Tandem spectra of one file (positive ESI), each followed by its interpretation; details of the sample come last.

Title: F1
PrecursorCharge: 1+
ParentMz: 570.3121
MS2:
85.0289  14 C4H5O2+
95.0859  4 C7H11+
105.0703  7 C8H9+
119.0856  15 C9H11+
133.1012  8 C10H13+
145.0495  12 C6H9O4+
165.1638  4 C12H21+
175.1481  86 C13H19+
193.1588  100 C13H21O+
211.1692  33 C13H23O2+
Ion C25H48NO13+, likely [M+NH4]+ of C25H44O13; structure open. RT 3.9 min.

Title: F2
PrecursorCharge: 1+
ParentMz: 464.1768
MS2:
69.0342  18 C4H5O+
73.0290  52 C3H5O2+
85.0290  69 C4H5O2+
97.0288  49 C5H5O2+
115.0392  42 C5H7O3+
127.0391  37 C6H7O3+
133.0496  62 C5H9O4+
145.0495  54 C6H9O4+
153.0545  100 C8H9O3+
163.0599  17 C6H11O5+
Putatively Gaultherin (C19H26O12, [M+NH4]+): OC1COC(OCC2OC(Oc3ccccc3C(=O)OC)C(O)C(O)C2O)C(O)C1O No standard was run, so an isomer is possible. RT 3.9 min.

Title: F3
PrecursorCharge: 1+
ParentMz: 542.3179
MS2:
95.0860  9 C7H11+
97.0288  14 C5H5O2+
115.0392  35 C5H7O3+
133.0496  36 C5H9O4+
177.1638  45 C13H21+
193.0860  25 C11H13O3+
195.1748  9 C13H23O+
209.0808  29 C11H13O4+
211.0965  90 C11H15O4+
213.1848  100 C13H25O2+
Ion C24H48NO12+, likely [M+NH4]+ of C24H44O12; structure open. RT 4.0 min.

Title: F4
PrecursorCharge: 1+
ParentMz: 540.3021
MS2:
87.0445  13 C4H7O2+
97.0288  17 C5H5O2+
115.0392  44 C5H7O3+
119.0858  19 C9H11+
133.0496  48 C5H9O4+
139.1117  20 C9H15O+
175.1481  75 C13H19+
193.1587  100 C13H21O+
209.0807  49 C11H13O4+
219.1015  34 C13H15O3+
Ion C24H46NO12+, likely [M+NH4]+ of C24H42O12; structure open. RT 4.0 min.

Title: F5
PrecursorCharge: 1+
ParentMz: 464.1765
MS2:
57.0343  12 C3H5O+
69.0343  12 C4H5O+
73.0291  49 C3H5O2+
85.0291  24 C4H5O2+
97.0289  44 C5H5O2+
115.0392  73 C5H7O3+
127.0390  12 C6H7O3+
133.0494  18 C5H9O4+
145.0497  21 C6H9O4+
153.0546  100 C8H9O3+
[M+NH4]+ of Gaultherin (C19H26O12); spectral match. O1CC(O)C(O)C(O)C1OCC1OC(Oc2ccccc2C(=O)OC)C(O)C(O)C1O Stereochemistry is not determined. RT 4.1 min.

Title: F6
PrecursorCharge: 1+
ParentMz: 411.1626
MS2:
201.0367  17 C6H10NaO6+
203.0526  69 C6H12NaO6+
231.0991  9 C12H16NaO3+
233.1149  5 C12H18NaO3+
367.1732  12 C17H28NaO7+
411.1609  100 C18H28NaO9+ (precursor)
Ion C18H28NaO9+, likely [M+Na]+ of C18H28O9; structure open. RT 4.1 min.

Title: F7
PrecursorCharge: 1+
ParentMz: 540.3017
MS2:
115.0392  33 C5H7O3+
133.0494  28 C5H9O4+
139.1121  16 C9H15O+
149.0597  14 C9H9O2+
175.1481  45 C13H19+
177.0545  27 C10H9O3+
181.0857  29 C10H13O3+
193.1588  49 C13H21O+
209.0809  100 C11H13O4+
219.1016  85 C13H15O3+
Ion C24H46NO12+, likely [M+NH4]+ of C24H42O12; structure open. RT 4.1 min.

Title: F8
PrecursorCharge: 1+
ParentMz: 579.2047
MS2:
127.0392  20 C6H7O3+
139.0390  9 C7H7O3+
220.0705  8 C10H13NaO4+•
271.0598  8 C15H11O5+
275.0544  7 C14H11O6+
287.0550  9 C15H11O6+
382.1236  19 C16H23NaO9+•
409.0921  9
417.1519  16 C20H26NaO8+
579.2050  100 C26H36NaO13+ (precursor)
Ion C26H36NaO13+, likely [M+Na]+ of C26H36O13; structure open. RT 4.1 min.

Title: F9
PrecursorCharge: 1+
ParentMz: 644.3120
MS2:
193.1224  21 C12H17O2+
211.1329  26 C12H19O3+
267.1600  9 C15H23O4+
285.1694  100 C15H25O5+
Ion C27H50NO16+, likely [M+NH4]+ of C27H46O16; structure open. RT 4.2 min.

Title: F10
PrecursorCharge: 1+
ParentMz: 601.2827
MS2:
421.2194  13 C21H34NaO7+
423.2349  39 C21H36NaO7+
601.2825  100 C27H46NaO13+ (precursor)
Ion C27H46NaO13+, likely [M+Na]+ of C27H46O13; structure open. RT 4.2 min.
Candidates for C27H46O13 [M+Na]+, with the chance of each: CC(=CCOC1OC(CO)C(O)C(O)C1O)CCC=C(C)C(O)CC=C(C)COC1OC(CO)C(O)C(O)C1O (in silico) 0.14 | other 0.86

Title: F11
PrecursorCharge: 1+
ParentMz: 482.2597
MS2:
67.0549  23 C5H7+
73.0289  31 C3H5O2+
79.0548  24 C6H7+
85.0287  25 C4H5O2+
93.0703  58 C7H9+
97.0288  41 C5H5O2+
107.0856  40 C8H11+
109.1015  65 C8H13+
115.0391  38 C5H7O3+
153.1272  100 C10H17O+
Ion C21H40NO11+, likely [M+NH4]+ of C21H36O11; structure open. RT 4.2 min.

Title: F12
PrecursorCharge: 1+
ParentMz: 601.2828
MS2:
285.0941  35 C11H18NaO7+
339.1775  2 C16H28NaO6+
344.1095  2
421.2189  12 C21H34NaO7+
423.2352  37 C21H36NaO7+
601.2830  100 C27H46NaO13+ (precursor)
Ion C27H46NaO13+, likely [M+Na]+ of C27H46O13; structure open. RT 4.3 min.

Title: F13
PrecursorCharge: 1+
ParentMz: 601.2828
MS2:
78.9730  2
232.9035  2
284.2691  2
285.0938  26 C11H18NaO7+
421.2191  13 C21H34NaO7+
421.8050  3
423.2346  28 C21H36NaO7+
571.6835  3
601.2826  100 C27H46NaO13+ (precursor)
Ion C27H46NaO13+, likely [M+Na]+ of C27H46O13; structure open. RT 4.3 min.

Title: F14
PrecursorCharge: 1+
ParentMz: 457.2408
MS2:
201.0370  2 C6H10NaO6+
203.0525  9 C6H12NaO6+
277.1774  20 C15H26NaO3+
279.1930  15 C15H28NaO3+
457.2408  100 C21H38NaO9+ (precursor)
Ion C21H38NaO9+, likely [M+Na]+ of C21H38O9; structure open. RT 4.4 min.

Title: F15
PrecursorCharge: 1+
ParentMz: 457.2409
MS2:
201.0368  3 C6H10NaO6+
203.0525  7 C6H12NaO6+
277.1772  17 C15H26NaO3+
279.1929  17 C15H28NaO3+
457.2405  100 C21H38NaO9+ (precursor)
Ion C21H38NaO9+, likely [M+Na]+ of C21H38O9; structure open. RT 4.4 min.

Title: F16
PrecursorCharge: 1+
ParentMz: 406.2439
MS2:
85.0289  4 C4H5O2+
121.1013  27 C9H13+
173.1324  7 C13H17+
191.1429  37 C13H19O+
209.1536  25 C13H21O2+
227.1640  100 C13H23O3+
Ion C19H36NO8+, likely [M+NH4]+ of C19H32O8; structure open. RT 4.4 min.

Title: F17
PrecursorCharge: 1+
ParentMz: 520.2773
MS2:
87.0447  5 C4H7O2+
97.0289  5 C5H5O2+
115.0392  14 C5H7O3+
131.0860  7 C10H11+
133.0496  13 C5H9O4+
145.1017  5 C11H13+
147.1168  8 C11H15+
173.1324  100 C13H17+
191.1429  39 C13H19O+
474.2105  8
Ion C24H42NO11+, likely [M+NH4]+ of C24H38O11; structure open. RT 4.4 min.

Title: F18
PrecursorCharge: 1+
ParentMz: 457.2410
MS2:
201.0369  5 C6H10NaO6+
203.0526  5 C6H12NaO6+
277.1771  11 C15H26NaO3+
279.1928  24 C15H28NaO3+
457.2407  100 C21H38NaO9+ (precursor)
Ion C21H38NaO9+, likely [M+Na]+ of C21H38O9; structure open. RT 4.4 min.

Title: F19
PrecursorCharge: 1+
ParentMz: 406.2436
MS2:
85.0289  5 C4H5O2+
121.1013  24 C9H13+
163.1479  4 C12H19+
173.1326  6 C13H17+
191.1429  37 C13H19O+
209.1535  25 C13H21O2+
227.1640  100 C13H23O3+
Ion C19H36NO8+, likely [M+NH4]+ of C19H32O8; structure open. RT 4.4 min.

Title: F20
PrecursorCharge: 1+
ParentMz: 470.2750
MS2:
320.2219  21 C19H30NO3+
338.2323  100 C19H32NO4+
470.2766  31 C24H40NO8+ (precursor)
Ion formula C24H40NO8+; adduct and structure open. RT 4.4 min.

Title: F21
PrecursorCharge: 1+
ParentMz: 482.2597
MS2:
81.0340  5 C5H5O+
175.1115  5 C12H15O+
193.1223  31 C12H17O2+
211.1327  33 C12H19O3+
267.1589  9
285.1694  100 C15H25O5+
Ion C21H40NO11+, likely [M+NH4]+ of C21H36O11; structure open. RT 4.4 min.

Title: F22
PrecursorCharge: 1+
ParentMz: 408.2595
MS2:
85.0293  10 C4H5O2+
95.0863  9 C7H11+
105.0705  7 C8H9+
119.0855  20 C9H11+
133.1017  10 C10H13+
145.0493  12
165.1642  7 C12H21+
175.1479  88 C13H19+
193.1585  100 C13H21O+
211.1691  23 C13H23O2+
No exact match. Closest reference: Atractyloside A, CC(C)(OC1OC(CO)C(O)C(O)C1O)C1CCC(O)(CO)C2CC(=O)C(C)(O)C2C1 ([M+NH4]+ 466.2647), shifted by -58.0055 (-C2H2O2). Formula C19H34O8, [M+NH4]+. The scaffold is a hypothesis. RT 4.5 min.

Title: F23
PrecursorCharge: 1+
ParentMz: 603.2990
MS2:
203.0516  3
423.2344  11 C21H36NaO7+
425.2503  40 C21H38NaO7+
603.2979  100 C27H48NaO13+ (precursor)
Ion C27H48NaO13+, likely [M+Na]+ of C27H48O13; structure open. RT 4.5 min.
Candidates for C27H48O13 [M+Na]+, with the chance of each: C=CC(C)(CCC=C(C)CCC(OC1OC(CO)C(O)C(O)C1O)C(C)(C)O)OC1OC(CO)C(O)C(O)C1O (in silico) 0.13 | C=CC(C)(CCC=C(C)CCC(O)C(C)(C)OC1OC(CO)C(O)C(O)C1O)OC1OC(CO)C(O)C(O)C1O (in silico) 0.05 | other 0.82

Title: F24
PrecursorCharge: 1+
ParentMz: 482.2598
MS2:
81.0342  8 C5H5O+
83.0860  7 C6H11+
111.0807  5 C7H11O+
175.1118  7 C12H15O+
193.1224  58 C12H17O2+
211.1328  70 C12H19O3+
267.1589  23
285.1695  100 C15H25O5+
Ion C21H40NO11+, likely [M+NH4]+ of C21H36O11; structure open. RT 4.6 min.

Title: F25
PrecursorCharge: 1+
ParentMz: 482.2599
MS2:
81.0340  6 C5H5O+
83.0861  4 C6H11+
111.0808  5 C7H11O+
175.1118  7 C12H15O+
193.1223  53 C12H17O2+
211.1327  63 C12H19O3+
267.1588  21
285.1694  100 C15H25O5+
Ion C21H40NO11+, likely [M+NH4]+ of C21H36O11; structure open. RT 4.6 min.

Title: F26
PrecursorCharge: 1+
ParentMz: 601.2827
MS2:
50.9290  2
137.0594  3 C8H9O2+
166.0372  3
168.8429  2
179.0703  3 C10H11O3+
203.0541  3 C8H11O6+
276.8961  2
421.2194  32 C21H34NaO7+
423.2354  24 C21H36NaO7+
601.2830  100 C27H46NaO13+ (precursor)
Ion C27H46NaO13+, likely [M+Na]+ of C27H46O13; structure open. RT 4.6 min.

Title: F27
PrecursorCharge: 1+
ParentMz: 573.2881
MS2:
263.1983  2 C15H28NaO2+
333.0789  45 C11H18NaO10+
335.0945  18 C11H20NaO10+
573.2877  100 C26H46NaO12+ (precursor)
Ion C26H46NaO12+, likely [M+Na]+ of C26H46O12; structure open. RT 4.7 min.

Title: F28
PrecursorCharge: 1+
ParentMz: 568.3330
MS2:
81.0705  27 C6H9+
115.0392  50 C5H7O3+
119.0857  60 C9H11+
127.1119  36 C8H15O+
133.0496  57 C5H9O4+
133.1013  30 C10H13+
135.1169  77 C10H15+
143.1066  36 C8H15O2+
203.1794  94 C15H23+
221.1899  100 C15H25O+
Ion C26H50NO12+, likely [M+NH4]+ of C26H46O12; structure open. RT 4.7 min.

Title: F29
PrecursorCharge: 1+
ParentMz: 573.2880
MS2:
263.1975  2 C15H28NaO2+
333.0789  40 C11H18NaO10+
335.0942  13 C11H20NaO10+
573.2874  100 C26H46NaO12+ (precursor)
Ion C26H46NaO12+, likely [M+Na]+ of C26H46O12; structure open. RT 4.7 min.

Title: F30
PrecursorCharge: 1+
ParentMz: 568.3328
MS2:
115.0391  45 C5H7O3+
119.0858  57 C9H11+
127.1119  34 C8H15O+
133.0498  43 C5H9O4+
135.1170  73 C10H15+
143.1065  31 C8H15O2+
175.0749  46 C11H11O2+
193.0854  29 C11H13O3+
203.1794  92 C15H23+
221.1898  100 C15H25O+
Ion C26H50NO12+, likely [M+NH4]+ of C26H46O12; structure open. RT 4.7 min.

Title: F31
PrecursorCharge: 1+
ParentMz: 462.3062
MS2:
81.0704  39 C6H9+
93.0703  100 C7H9+
95.0859  29 C7H11+
123.1170  56 C9H15+
133.1010  33 C10H13+
145.1013  40 C11H13+
151.1116  29 C10H15O+
159.1168  28 C12H15+
201.1636  69 C15H21+
219.1747  48 C15H23O+
Ion C23H44NO8+, likely [M+NH4]+ of C23H40O8; structure open. RT 4.7 min.

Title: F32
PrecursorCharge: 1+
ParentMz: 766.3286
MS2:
153.0547  8 C8H9O3+
327.1228  20 C19H19O5+
359.1484  100 C20H23O6+
371.1479  11 C21H23O6+
Ion C37H52NO16+, likely [M+NH4]+ of C37H48O16; structure open. RT 4.8 min.

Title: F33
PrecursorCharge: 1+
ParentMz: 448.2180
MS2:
125.0598  34 C7H9O2+
143.0702  43 C7H11O3+
163.1116  86 C11H15O+
173.0960  35 C12H13O+
187.1116  29 C13H15O+
191.1065  48 C12H15O2+
205.1222  35 C13H17O2+
215.1066  49 C14H15O2+
233.1171  100 C14H17O3+
251.1275  24 C14H19O4+
Ion C20H34NO10+, likely [M+NH4]+ of C20H30O10; structure open. RT 4.8 min.
Candidates for C20H30O10 [M+NH4]+, with the chance of each: CC(C=CC(=O)O)=CC=CCC(OC1OC(CO)C(O)C(O)C1O)C(C)CC(=O)O 0.41 | other 0.59

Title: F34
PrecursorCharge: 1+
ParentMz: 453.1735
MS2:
185.0421  2 C6H10NaO5+
203.0525  16 C6H12NaO6+
229.1197  2 C13H18NaO2+
247.1304  2 C13H20NaO3+
273.1094  2 C14H18NaO4+
291.1201  20 C14H20NaO5+
409.1826  6 C19H30NaO8+
453.1724  100 C20H30NaO10+ (precursor)
Ion C20H30NaO10+, likely [M+Na]+ of C20H30O10; structure open. RT 4.8 min.

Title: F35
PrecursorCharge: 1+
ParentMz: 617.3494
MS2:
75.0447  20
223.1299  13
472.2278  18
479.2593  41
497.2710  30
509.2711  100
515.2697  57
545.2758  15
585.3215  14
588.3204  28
Unknown. RT 4.8 min.

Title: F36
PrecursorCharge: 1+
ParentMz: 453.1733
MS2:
185.0415  2 C6H10NaO5+
198.8163  1
203.0526  14 C6H12NaO6+
229.1196  1 C13H18NaO2+
247.1299  2 C13H20NaO3+
291.1200  17 C14H20NaO5+
301.9321  1
357.2619  1
409.1839  4 C19H30NaO8+
453.1721  100 C20H30NaO10+ (precursor)
Ion C20H30NaO10+, likely [M+Na]+ of C20H30O10; structure open. RT 4.8 min.

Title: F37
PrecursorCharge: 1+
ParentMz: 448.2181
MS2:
125.0599  21 C7H9O2+
143.0701  22 C7H11O3+
163.1116  100 C11H15O+
173.0961  32 C12H13O+
187.1113  23 C13H15O+
191.1069  49 C12H15O2+
205.1229  24 C13H17O2+
215.1063  33 C14H15O2+
233.1171  89 C14H17O3+
251.1281  20 C14H19O4+
Ion C20H34NO10+, likely [M+NH4]+ of C20H30O10; structure open. RT 4.8 min.
Candidates for C20H30O10 [M+NH4]+, with the chance of each: CC(C=CC(=O)O)=CC=CCC(OC1OC(CO)C(O)C(O)C1O)C(C)CC(=O)O 0.41 | other 0.59

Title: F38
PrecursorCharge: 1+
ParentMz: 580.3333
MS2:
93.0703  41 C7H9+
95.0859  44 C7H11+
105.0702  26 C8H9+
107.0859  29 C8H11+
109.1015  79 C8H13+
119.0857  27 C9H11+
121.1013  37 C9H13+
135.1169  45 C10H15+
147.1168  60 C11H15+
203.1794  100 C15H23+
Ion C27H50NO12+, likely [M+NH4]+ of C27H46O12; structure open. RT 4.8 min.

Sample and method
Sample origin: Malvaviscus arboreus
MS platform: Orbitrap Fusion
Run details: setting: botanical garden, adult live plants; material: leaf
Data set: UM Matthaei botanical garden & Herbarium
